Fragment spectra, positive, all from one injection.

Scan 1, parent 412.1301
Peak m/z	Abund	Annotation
412.1296	1.000	C22H20F2N3OS+ (precursor)
272.1121	0.225	C16H14F2N2+•
273.1147	0.065
394.1207	0.047
328.1091	0.035	C20H18F2S+•
120.0523	0.027
380.0907	0.025
384.1351	0.020	C21H20F2N3S+ (loss of CO)
362.0809	0.016
410.2828	0.012
409.2519	0.012
70.0282	0.012	C3H4NO+
185.0499	0.011
115.0603	0.011
263.1213	0.010
215.1230	0.010	C15H16F+
300.1100	0.010
129.0744	0.010
231.1062	0.010
395.1216	0.009
86.0641	0.009
329.1125	0.009
116.0431	0.008
215.0910	0.007
392.2068	0.007
410.2132	0.007
195.0995	0.007
233.1219	0.007
110.0432	0.007
133.0360	0.007
227.0847	0.007
232.1137	0.007
103.0243	0.007
255.0841	0.007
155.0565	0.007
164.9913	0.007
-> Formula only (level 4): C22H19F2N3OS, [M+H]+. Eluted at 238 s.

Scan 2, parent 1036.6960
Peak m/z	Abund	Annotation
1036.6962	1.000	C53H94N7O13+ (precursor)
685.4509	0.984
441.2652	0.422
686.4542	0.385
596.4255	0.284
227.1586	0.270
483.3404	0.260
352.2404	0.200
465.3285	0.181	C21H45N4O7+
554.3545	0.171
328.1768	0.166
923.6106	0.164	C52H83N4O10+
695.4991	0.155	C42H67N2O6+
370.2507	0.154
1018.6867	0.149
342.1928	0.137
229.1015	0.129
578.4144	0.122
199.1613	0.109
360.2039	0.104
245.1710	0.100
455.2824	0.100	C17H39N6O8+
442.2695	0.097
711.4575	0.097
86.0637	0.093
687.4567	0.091
572.3648	0.089
667.4393	0.089
1008.6982	0.086
597.4316	0.085
395.2583	0.083
1019.6841	0.081
484.3436	0.080
459.2760	0.080
810.5266	0.076
924.6134	0.072
-> Formula C53H93N7O13, ion [M+H]+. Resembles Surfactin C (CC(C)CCCCCCCCCC1CC(=O)NC(CCC(=O)O)C(=O)NC(CC(C)C)C(=O)NC(CC(C)C)C(=O)NC(C(C)C)C(=O)NC(CC(=O)O)C(=O)NC(CC(C)C)C(=O)NC(CC(C)C)C(=O)O1) but not peak for peak; possibly an isomer. Chain isomers are possible. Compound class: Organic acids and derivatives > Peptidomimetics. Eluted at 374 s.

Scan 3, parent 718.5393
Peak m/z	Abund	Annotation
577.5187	1.000	C37H69O4+
578.5233	0.325
575.4996	0.206
194.9844	0.185
579.5237	0.110
265.2366	0.103
576.5071	0.102
95.0548	0.088
239.2195	0.065
282.2680	0.058
121.0719	0.050
97.0681	0.043
109.0708	0.041
523.4702	0.038
135.0902	0.038
339.2780	0.033
85.0698	0.029
313.2605	0.028
577.5911	0.028
176.9693	0.025
551.5084	0.025
81.0373	0.025
545.4522	0.024
321.2661	0.023
151.1220	0.023
247.2299	0.023
308.2854	0.022
67.0176	0.021
184.8692	0.021
311.2489	0.021
71.0512	0.021
266.2394	0.021
-> Lipid: PE 34:1 (C39H76NO8P, [M+H]+). Eluted at 419 s.

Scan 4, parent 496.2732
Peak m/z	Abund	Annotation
183.1285	1.000	C10H16FN2+
266.0995	0.942	C14H14F2NO2+
351.1932	0.835	C21H25N3O2+•
70.0295	0.370	C3H4NO+
183.0558	0.213
352.1965	0.199
267.1029	0.176
238.1029	0.145
184.1320	0.133
211.1258	0.117	C8H17F2N2O2+
120.0532	0.111
263.1255	0.101	C13H17N3O3+•
86.0632	0.088
136.0499	0.077	C6H6N3O+
169.0389	0.076
229.1379	0.069	C16H18F+
129.0751	0.066
379.1900	0.064
155.0586	0.063
110.0417	0.054	C3H6F2NO+
169.1113	0.052
116.0418	0.050
215.1216	0.049
115.0575	0.044
328.2124	0.043	C18H26N5O+
245.1134	0.040	C16H15F2+
244.1134	0.039
283.1266	0.037
231.1498	0.036
197.1085	0.034
167.1320	0.033
127.0590	0.031
171.0916	0.031
84.0479	0.030
171.0542	0.030
185.1423	0.028
-> Formula C24H35F2N5O4 ([M+H]+), rings plus double bonds: 9. No structure assigned. Eluted at 176 s.

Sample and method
Species named by the depositors: Skin microbe isolates
Instrument: impact HD
Setting: human skin isolate
Material: culture extract of skin isolate
Medium: TSB
Extract: SPE HLB, 100% MeOH elution
Study: Human Skin Microbiome Isolates
